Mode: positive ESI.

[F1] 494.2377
89.0598 : 6
107.0492 : 100 "C7H7O+"
108.0525 : 6
133.0648 : 66 "C9H9O+"
134.0681 : 6
149.0598 : 8 "C9H9O2+"
165.0911 : 4 "C10H13O2+"
177.0910 : 11 "C11H13O2+"
191.1066 : 12 "C12H15O2+"
297.1479 : 17 "C19H21O3+"
315.1585 : 4 "C19H23O4+"
Interpretation: Putatively 1,7-bis(4-hydroxyphenyl)-5-[(2R,3R,4S,5S,6R)-3,4,5-trihydroxy-6-(hydroxymethyl)oxan-2-yl]oxyheptan-3-one (C25H32O9, [M+NH4]+): O=C(CCc1ccc(O)cc1)CC(CCc1ccc(O)cc1)OC1OC(CO)C(O)C(O)C1O No standard was run, so an isomer is possible. Compound class: Phenylpropanoids and polyketides / Diarylheptanoids. Retention 142 s.

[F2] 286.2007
60.0812 : 11 "C3H10N+"
85.0285 : 100 "C4H5O2+"
97.1012 : 5 "C7H13+"
125.0961 : 5 "C8H13O+"
227.1279 : 14 "C12H19O4+ (C3H9N lost)"
286.2008 : 45 "C15H28NO4+ precursor"
Interpretation: The ion is C15H28NO4+. Class: Fatty Acyls. Confidence 1.00. Retention 145 s.

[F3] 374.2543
71.0495 : 31 "C4H7O+"
74.0968 : 32
81.0702 : 39 "C6H9+"
85.0285 : 50 "C4H5O2+"
85.0649 : 31 "C5H9O+"
93.0700 : 40 "C7H9+"
95.0856 : 41 "C7H11+"
97.0649 : 34 "C6H9O+"
99.0441 : 100 "C5H7O2+"
107.0855 : 64 "C8H11+"
109.0648 : 35 "C7H9O+"
121.0646 : 32 "C8H9O+"
123.0804 : 43 "C8H11O+"
125.0962 : 77 "C8H13O+"
127.0753 : 32 "C7H11O2+"
143.1068 : 53 "C8H15O2+"
153.0913 : 42 "C9H13O2+"
155.1068 : 37 "C9H15O2+"
211.1326 : 56 "C12H19O3+"
293.1742 : 39 "C17H25O4+ (C2H11NO2 lost)"
311.1851 : 47 "C17H27O5+ (C2H9NO lost)"
374.2543 : 61 "C19H36NO6+ precursor"
Interpretation: The ion is C19H36NO6+. Confidence 0.93. Retention 152 s.

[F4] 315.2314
81.0700 : 20 "C6H9+"
85.0649 : 29 "C5H9O+"
95.0856 : 20 "C7H11+"
131.0855 : 17 "C10H11+"
133.1011 : 20 "C10H13+"
145.1012 : 29 "C11H13+"
147.1168 : 30 "C11H15+"
149.0598 : 40 "C9H9O2+"
157.1012 : 27 "C12H13+"
159.1169 : 63 "C12H15+"
161.1326 : 18 "C12H17+"
171.1168 : 19 "C13H15+"
197.1324 : 17 "C15H17+"
209.1326 : 18
213.1637 : 18 "C16H21+"
223.1483 : 21
239.1794 : 19 "C18H23+ (C3H8O2 lost)"
253.1948 : 21 "C19H25+ (C2H6O2 lost)"
279.2103 : 51 "C21H27+ (2 H2O lost)"
297.2208 : 100 "C21H29O+ (H2O lost)"
298.2241 : 28
315.2319 : 26 "C21H31O2+ precursor"
Interpretation: The ion is C21H31O2+. Confidence 1.00. Retention 154 s.

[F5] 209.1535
71.0495 : 31 "C4H7O+"
81.0701 : 18 "C6H9+"
83.0493 : 22 "C5H7O+"
84.9599 : 16
93.0700 : 51 "C7H9+"
99.0441 : 100 "C5H7O2+"
99.0805 : 76 "C6H11O+"
107.0856 : 20 "C8H11+"
109.0648 : 19 "C7H9O+"
109.1012 : 80 "C8H13+"
111.0804 : 23 "C7H11O+ (C6H10O lost)"
121.1012 : 15 "C9H13+ (C4H8O2 lost)"
123.0804 : 14 "C8H11O+ (C5H10O lost)"
127.0754 : 31 "C7H11O2+ (C6H10 lost)"
133.1012 : 43 "C10H13+ (C3H8O2 lost)"
135.0804 : 13 "C9H11O+ (C4H10O lost)"
149.0598 : 14
149.1326 : 14 "C11H17+ (C2H4O2 lost)"
151.1118 : 23 "C10H15O+ (C3H6O lost)"
153.0911 : 68 "C9H13O2+ (C4H8 lost)"
173.1326 : 20 "C13H17+ (2 H2O lost)"
209.1529 : 14 "C13H21O2+ precursor"
Interpretation: The ion is C13H21O2+. Confidence 1.00. Retention 155 s.

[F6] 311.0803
92.0495 : 20 "C6H6N+"
108.0444 : 31 "C6H6NO+"
155.0690 : 5
156.0114 : 67 "C6H6NO2S+"
156.0769 : 71 "C6H10N3O2+"
157.0150 : 4
157.0810 : 4
173.0582 : 3
218.0232 : 12 "C6H8N3O4S+ (C6H7N lost)"
245.1033 : 17 "C12H13N4O2+ (H2O2S lost)"
311.0802 : 100 "C12H15N4O4S+ precursor"
Interpretation: Putatively Sulfadimethoxine (C12H14N4O4S, [M+H]+): COc1cc(NS(=O)(=O)c2ccc(N)cc2)nc(OC)n1 The isomer Sulfadoxine (COc1ncnc(NS(=O)(=O)c2ccc(N)cc2)c1OC) fits about as well. Belongs to Benzene and substituted derivatives. Retention 155 s.

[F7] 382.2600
81.0701 : 7 "C6H9+"
85.0286 : 13 "C4H5O2+"
89.0597 : 4
93.0699 : 5 "C7H9+"
95.0857 : 5 "C7H11+"
99.0441 : 4 "C5H7O2+"
99.0805 : 4 "C6H11O+"
105.0698 : 5 "C8H9+"
107.0856 : 5 "C8H11+"
119.0857 : 5 "C9H11+"
121.0649 : 4 "C8H9O+"
125.0961 : 4 "C8H13O+"
133.1013 : 5 "C10H13+"
137.0598 : 7 "C8H9O2+"
149.0600 : 4 "C9H9O2+"
161.1324 : 5 "C12H17+"
215.1292 : 11 "C11H19O4+"
285.1847 : 9 "C19H25O2+ (C2H11NO3 lost)"
290.2111 : 32 "C18H28NO2+ (C3H8O3 lost)"
291.2169 : 5
308.2211 : 5 "C18H30NO3+ (C3H6O2 lost)"
382.2592 : 100 "C21H36NO5+ precursor"
Interpretation: [M+H]+ of CAR 14:3;O, C21H35NO5 (rule-based lipid annotation). Retention 156 s.

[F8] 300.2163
60.0812 : 11 "C3H10N+"
69.0702 : 10 "C5H9+"
85.0285 : 100 "C4H5O2+"
111.1168 : 12 "C8H15+"
139.1117 : 18 "C9H15O+"
241.1434 : 15 "C13H21O4+ (C3H9N lost)"
255.1126 : 11
300.2163 : 44 "C16H30NO4+ precursor"
Interpretation: Lipid: CAR 9:1 (C16H29NO4, [M+H]+). Double-bond position and branching are not determined. Retention 156 s.

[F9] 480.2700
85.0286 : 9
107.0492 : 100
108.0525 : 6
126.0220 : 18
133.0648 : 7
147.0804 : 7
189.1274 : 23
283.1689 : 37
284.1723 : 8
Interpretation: No annotation. Retention 158 s.

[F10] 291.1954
85.0286 : 19 "C4H5O2+"
93.0700 : 22 "C7H9+"
95.0855 : 18 "C7H11+"
99.0441 : 65 "C5H7O2+"
105.0700 : 24 "C8H9+"
107.0855 : 21 "C8H11+"
109.0649 : 17 "C7H9O+"
109.1012 : 26 "C8H13+"
119.0857 : 29 "C9H11+"
121.1012 : 17 "C9H13+"
123.0805 : 18 "C8H11O+"
133.1012 : 33 "C10H13+"
135.0804 : 52 "C9H11O+"
137.0962 : 45 "C9H13O+"
145.1012 : 35 "C11H13+"
147.1169 : 100 "C11H15+"
163.1120 : 18 "C11H15O+"
173.1324 : 23 "C13H17+"
197.1328 : 18 "C15H17+ (C3H10O3 lost)"
215.1434 : 41 "C15H19O+ (C3H8O2 lost)"
273.1847 : 46 "C18H25O2+ (H2O lost)"
291.1964 : 27 "C18H27O3+ precursor"
Interpretation: C18H27O3+; most likely C18H26O3 as [M+H]+. No structure assigned. Confidence 0.81. Retention 158 s.

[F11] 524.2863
89.0598 : 9 "C4H9O2+"
97.0648 : 22 "C6H9O+"
109.0648 : 14 "C7H9O+"
133.0859 : 5 "C6H13O3+"
141.0182 : 17 "C6H5O4+"
253.1944 : 5 "C19H25+"
267.1743 : 5 "C19H23O+"
271.2053 : 7 "C19H27O+"
295.2050 : 17 "C21H27O+"
313.2155 : 61 "C21H29O2+"
314.2191 : 14
331.2266 : 100 "C21H31O3+"
332.2300 : 23
347.2220 : 9 "C21H31O4+"
Interpretation: C27H42NO9+; most likely C27H38O9 as [M+NH4]+. No structure assigned. Class: Steroids and steroid derivatives. Confidence 0.98. Retention 159 s.
Structure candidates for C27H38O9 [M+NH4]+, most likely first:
- 0.43 11-Hydroxyprogesterone 11-glucuronide, CC(=O)C1CCC2C3CCC4=CC(=O)CCC4(C)C3C(OC3OC(C(=O)O)C(O)C(O)C3O)CC12C
- 0.57 something else

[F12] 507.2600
83.0485 : 4 "C5H7O+"
85.0641 : 4 "C5H9O+"
89.0598 : 6 "C4H9O2+"
95.0856 : 4 "C7H11+"
97.0649 : 40 "C6H9O+"
109.0648 : 27 "C7H9O+"
123.0804 : 5 "C8H11O+"
141.0183 : 10 "C6H5O4+"
145.1012 : 4 "C11H13+"
253.1950 : 6 "C19H25+"
267.1746 : 5 "C19H23O+"
269.1891 : 4 "C19H25O+"
271.2053 : 10 "C19H27O+"
295.2051 : 19 "C21H27O+"
296.2090 : 4
313.2155 : 54 "C21H29O2+"
314.2188 : 12
331.2266 : 100 "C21H31O3+"
332.2300 : 23
Interpretation: C27H39O9+; most likely C27H38O9 as [M+H]+. No structure assigned. Class: Steroids and steroid derivatives. Confidence 0.95. Retention 159 s.
Structure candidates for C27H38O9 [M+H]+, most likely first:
- 0.26 11-Hydroxyprogesterone 11-glucuronide, CC(=O)C1CCC2C3CCC4=CC(=O)CCC4(C)C3C(OC3OC(C(=O)O)C(O)C(O)C3O)CC12C
- 0.74 something else

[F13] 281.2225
67.0546 : 2 "C5H7+"
69.0702 : 1 "C5H9+"
81.0701 : 5 "C6H9+"
85.0285 : 5 "C4H5O2+"
93.0700 : 2 "C7H9+"
95.0855 : 3 "C7H11+"
99.0442 : 1 "C5H7O2+"
105.0700 : 1 "C8H9+"
107.0491 : 2 "C7H7O+"
107.0856 : 2 "C8H11+"
109.0648 : 2 "C7H9O+"
109.1012 : 1 "C8H13+"
119.0854 : 1 "C9H11+"
145.1012 : 1 "C11H13+"
157.1011 : 2
235.2166 : 1 "C15H27N2+ (CH2O2 lost)"
263.2116 : 30 "C16H27N2O+ (H2O lost)"
264.2150 : 5
281.2221 : 100 "C16H29N2O2+ precursor"
Interpretation: The ion is C16H29N2O2+. Confidence 1.00. Retention 159 s.

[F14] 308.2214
262.2160 : 2 "C17H28NO+ (CH2O2 lost)"
290.2109 : 25 "C18H28NO2+ (H2O lost)"
291.2154 : 5
308.2213 : 100 "C18H30NO3+ precursor"
Interpretation: C18H30NO3+; most likely C18H29NO3 as [M+H]+. No structure assigned. Confidence 0.99. Retention 161 s.
Structure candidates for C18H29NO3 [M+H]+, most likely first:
- 0.06 1-hydroxy-12-(5-hydroxy-6-methylpyridin-2-yl)dodecan-6-one, Cc1nc(CCCCCCC(=O)CCCCCO)ccc1O
- 0.04 12-(4-hydroxyanilino)dodecanoic acid, O=C(O)CCCCCCCCCCCNc1ccc(O)cc1
- 0.03 O=C(O)CC1(CN2CC3(CCCCC3)CC2=O)CCCCC1
- 0.87 something else

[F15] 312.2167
60.0813 : 10 "C3H10N+"
67.0546 : 8 "C5H7+"
71.0494 : 10 "C4H7O+"
81.0701 : 13 "C6H9+"
85.0286 : 100 "C4H5O2+"
93.0700 : 10 "C7H9+"
95.0855 : 10 "C7H11+"
105.0700 : 9 "C8H9+"
107.0855 : 17 "C8H11+"
109.1012 : 17 "C8H13+"
121.1012 : 7 "C9H13+"
123.0804 : 9 "C8H11O+"
123.1168 : 7 "C9H15+"
125.0961 : 9 "C8H13O+"
127.1117 : 13 "C8H15O+"
133.1012 : 8 "C10H13+"
151.1119 : 9 "C10H15O+"
155.1067 : 10 "C9H15O2+"
175.1482 : 8 "C13H19+"
193.1588 : 11 "C13H21O+"
211.1692 : 7 "C13H23O2+"
312.2163 : 33 "C17H30NO4+ precursor"
Interpretation: CAR 10:2, C17H29NO4, [M+H]+; acylcarnitine by its class-specific fragments. Retention 162 s.

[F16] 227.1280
55.0547 : 5 "C4H7+"
67.0546 : 6 "C5H7+"
79.0544 : 11 "C6H7+"
81.0700 : 13 "C6H9+"
83.0857 : 9 "C6H11+"
93.0699 : 21 "C7H9+"
95.0855 : 31 "C7H11+"
107.0491 : 7 "C7H7O+"
107.0855 : 21 "C8H11+"
117.0699 : 5 "C9H9+"
119.0855 : 10 "C9H11+"
121.0648 : 5 "C8H9O+"
121.1011 : 16 "C9H13+"
135.1167 : 66 "C10H15+ (C2H4O4 lost)"
136.1202 : 8
145.1011 : 33 "C11H13+ (CH6O4 lost)"
146.1045 : 4
163.1117 : 98 "C11H15O+ (CH2O2 + H2O lost)"
164.1152 : 13
181.1222 : 19 "C11H17O2+ (CH2O2 lost)"
209.1170 : 6 "C12H17O3+ (H2O lost)"
227.1279 : 100 "C12H19O4+ precursor"
Interpretation: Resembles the [M+H]+ spectrum of Dodecanedioic acid (O=C(O)CCCCCCCCCCC(=O)O, m/z 231.1591); the precursor differs by -H4. Formula C12H18O4, [M+H]+. The link is tentative. Retention 162 s.

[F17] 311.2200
71.0494 : 17 "C4H7O+"
81.0701 : 11 "C6H9+"
85.0285 : 100 "C4H5O2+"
93.0699 : 12 "C7H9+"
95.0855 : 10 "C7H11+"
99.0805 : 12 "C6H11O+"
105.0699 : 17 "C8H9+"
107.0855 : 34 "C8H11+"
109.1012 : 22 "C8H13+"
121.1012 : 12 "C9H13+"
123.0804 : 15 "C8H11O+"
125.0961 : 15 "C8H13O+"
127.1117 : 25 "C8H15O+"
133.1012 : 12 "C10H13+"
151.1119 : 11 "C10H15O+"
155.1067 : 17 "C9H15O2+"
175.1482 : 20 "C13H19+"
189.1274 : 12
193.1588 : 31 "C13H21O+"
211.1693 : 26 "C13H23O2+"
275.2003 : 11 "C18H27O2+ (2 H2O lost)"
293.2102 : 14 "C18H29O3+ (H2O lost)"
Interpretation: The ion is C18H31O4+. Confidence 1.00. Retention 162 s.

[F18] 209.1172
55.0547 : 19 "C4H7+"
67.0546 : 23 "C5H7+"
69.0702 : 14 "C5H9+"
79.0544 : 40 "C6H7+"
81.0701 : 37 "C6H9+"
83.0857 : 21 "C6H11+"
84.9598 : 15
93.0699 : 68 "C7H9+"
95.0492 : 13 "C6H7O+"
95.0855 : 84 "C7H11+"
99.0441 : 13 "C5H7O2+"
105.0699 : 13 "C8H9+"
107.0492 : 19 "C7H7O+"
107.0855 : 62 "C8H11+"
117.0699 : 16 "C9H9+ (C3H8O3 lost)"
119.0855 : 24 "C9H11+ (C3H6O3 lost)"
121.0648 : 18 "C8H9O+ (C4H8O2 lost)"
121.1012 : 27 "C9H13+ (C3H4O3 lost)"
133.1012 : 13 "C10H13+ (C2H4O3 lost)"
135.1168 : 100 "C10H15+ (C2H2O3 lost)"
145.1012 : 65 "C11H13+ (CH2O2 + H2O lost)"
163.1118 : 93 "C11H15O+ (CH2O2 lost)"
Interpretation: The ion is C12H17O3+. Confidence 1.00. Retention 163 s.

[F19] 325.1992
71.0494 : 50 "C4H7O+"
81.0701 : 37 "C6H9+"
85.0286 : 100 "C4H5O2+"
93.0699 : 27 "C7H9+"
95.0493 : 26 "C6H7O+"
95.0856 : 34 "C7H11+"
99.0441 : 50 "C5H7O2+"
107.0856 : 38 "C8H11+"
109.0649 : 32 "C7H9O+"
109.1013 : 26 "C8H13+"
119.0856 : 34 "C9H11+"
121.0649 : 29 "C8H9O+"
121.1011 : 28 "C9H13+"
123.0806 : 43 "C8H11O+"
125.0961 : 34 "C8H13O+"
135.0804 : 28 "C9H11O+"
137.0961 : 26 "C9H13O+"
149.0234 : 39 "C8H5O3+"
183.1019 : 34 "C10H15O3+"
289.1794 : 48 "C18H25O3+ (2 H2O lost)"
306.2057 : 87
325.1987 : 26 "C18H29O5+ precursor"
Interpretation: The ion is C18H29O5+. Confidence 0.93. Retention 163 s.

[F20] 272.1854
67.0547 : 36 "C5H7+"
79.0545 : 33 "C6H7+"
81.0701 : 57 "C6H9+"
85.0285 : 47 "C4H5O2+"
93.0700 : 57 "C7H9+"
95.0855 : 53 "C7H11+"
97.0648 : 39 "C6H9O+"
105.0700 : 35 "C8H9+"
107.0855 : 71 "C8H11+"
109.1013 : 31 "C8H13+"
119.0857 : 34 "C9H11+"
121.1013 : 38 "C9H13+"
131.0858 : 28 "C10H11+"
133.1013 : 35 "C10H13+"
135.1168 : 100 "C10H15+"
141.0907 : 37 "C8H13O2+"
145.1014 : 40 "C11H13+"
159.1169 : 41 "C12H15+"
227.1277 : 38 "C12H19O4+ (C2H7N lost)"
240.1192 : 33
253.1956 : 54
255.1582 : 33 "C14H23O4+ (NH3 lost)"
Interpretation: The ion is C14H26NO4+. Confidence 0.99. Retention 163 s.

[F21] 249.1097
60.0812 : 3
67.0546 : 2 "C5H7+"
79.0543 : 2 "C6H7+"
81.0702 : 3 "C6H9+"
85.0286 : 10 "C4H5O2+"
91.0543 : 2 "C7H7+"
93.0699 : 2 "C7H9+"
95.0856 : 2 "C7H11+"
99.0441 : 2 "C5H7O2+"
105.0699 : 2 "C8H9+"
107.0855 : 2 "C8H11+"
109.0649 : 1 "C7H9O+"
119.0856 : 2 "C9H11+"
121.0649 : 2 "C8H9O+"
121.1013 : 2 "C9H13+"
127.0576 : 2
133.1014 : 2 "C10H13+"
144.1024 : 1
145.1012 : 2 "C11H13+"
161.0957 : 2 "C11H13O+ (CH5NaO3 lost)"
162.1125 : 4
249.1097 : 100 "C12H18NaO4+ precursor"
Interpretation: C12H18NaO4+; most likely C12H18O4 as [M+Na]+. No structure assigned. Confidence 0.96. Retention 163 s.

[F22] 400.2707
60.0812 : 21 "C3H10N+"
67.0546 : 7 "C5H7+"
69.0703 : 12 "C5H9+"
79.0544 : 6 "C6H7+"
81.0701 : 17 "C6H9+"
83.0857 : 8 "C6H11+"
85.0285 : 36 "C4H5O2+"
93.0699 : 10 "C7H9+"
95.0855 : 18 "C7H11+"
105.0700 : 7 "C8H9+"
107.0855 : 9 "C8H11+"
109.1012 : 9 "C8H13+"
119.0855 : 13 "C9H11+"
121.1012 : 6 "C9H13+"
133.1011 : 8 "C10H13+"
135.1168 : 13 "C10H15+"
144.1019 : 7 "C7H14NO2+"
153.1274 : 8 "C10H17O+"
161.1326 : 18 "C12H17+"
179.1431 : 9 "C12H19O+"
197.1535 : 7 "C12H21O2+"
400.2695 : 100 "C21H38NO6+ precursor"
Interpretation: Level 3: CAR 14:2;O2 | C21H37NO6 | [M+H]+. Only the carbons, unsaturation and extra oxygens of the chain are known. Retention 164 s.

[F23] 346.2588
81.0700 : 23 "C6H9+"
85.0285 : 42 "C4H5O2+"
93.0699 : 30 "C7H9+"
95.0856 : 28 "C7H11+"
99.0441 : 24 "C5H7O2+"
99.0805 : 30 "C6H11O+"
107.0855 : 44 "C8H11+"
109.1012 : 32 "C8H13+"
123.0804 : 36 "C8H11O+"
125.0961 : 97 "C8H13O+"
127.1117 : 52 "C8H15O+"
149.0962 : 23 "C10H13O+"
151.1116 : 26 "C10H15O+"
155.1066 : 64 "C9H15O2+"
189.1273 : 25 "C13H17O+"
193.1586 : 36
211.1692 : 58 "C13H23O2+"
275.2000 : 54 "C18H27O2+ (H9NO3 lost)"
283.1076 : 23
293.2104 : 80 "C18H29O3+ (2 H2O + NH3 lost)"
311.2205 : 100 "C18H31O4+ (H2O + NH3 lost)"
312.2234 : 24
Interpretation: C18H36NO5+; most likely C18H32O5 as [M+NH4]+. No structure assigned. Confidence 0.90. Retention 167 s.

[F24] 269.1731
57.0340 : 24 "C3H5O+"
67.0546 : 69 "C5H7+"
69.0702 : 25 "C5H9+"
79.0544 : 32 "C6H7+"
81.0701 : 100 "C6H9+"
83.0857 : 26 "C6H11+"
85.0285 : 27 "C4H5O2+"
91.0542 : 19 "C7H7+"
93.0699 : 83 "C7H9+"
95.0855 : 39 "C7H11+"
97.0648 : 28 "C6H9O+"
107.0855 : 53 "C8H11+"
111.0805 : 21 "C7H11O+"
121.1012 : 32 "C9H13+"
131.0856 : 23 "C10H11+"
133.1012 : 26 "C10H13+"
135.1168 : 26 "C10H15+"
149.1325 : 70 "C11H17+"
159.1169 : 55 "C12H15+"
177.1273 : 27 "C12H17O+ (C3H8O3 lost)"
195.1379 : 20 "C12H19O2+ (C3H6O2 lost)"
269.1728 : 73 "C15H25O4+ precursor"
Interpretation: The ion is C15H25O4+. Confidence 1.00. Retention 167 s.

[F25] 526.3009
70.0655 : 8
81.0700 : 6 "C6H9+"
85.0649 : 7 "C5H9O+"
107.0856 : 4 "C8H11+"
111.0804 : 6 "C7H11O+"
133.1011 : 5 "C10H13+"
141.0182 : 8 "C6H5O4+"
145.1011 : 6 "C11H13+"
147.1167 : 6 "C11H15+"
157.1012 : 5 "C12H13+"
159.1169 : 11 "C12H15+"
215.1432 : 5 "C15H19O+"
223.1485 : 5 "C17H19+"
253.1951 : 7 "C19H25+"
255.2103 : 6 "C19H27+"
279.2103 : 24 "C21H27+"
280.2135 : 5
297.2207 : 100 "C21H29O+"
298.2240 : 23
315.2316 : 40 "C21H31O2+"
316.2348 : 10
333.2421 : 18 "C21H33O3+"
Interpretation: C27H44NO9+; most likely C27H40O9 as [M+NH4]+. No structure assigned. Confidence 0.99. Retention 167 s.

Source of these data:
Source: Homo sapiens
Acquired on: Q Exactive
Study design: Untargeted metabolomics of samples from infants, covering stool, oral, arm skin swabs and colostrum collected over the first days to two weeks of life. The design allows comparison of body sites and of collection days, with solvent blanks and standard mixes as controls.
Sample metadata: extract: ethanol-water (9:1); method: C18 reverse phase, positive ESI, Q Exactive; material: feces; time: day 14
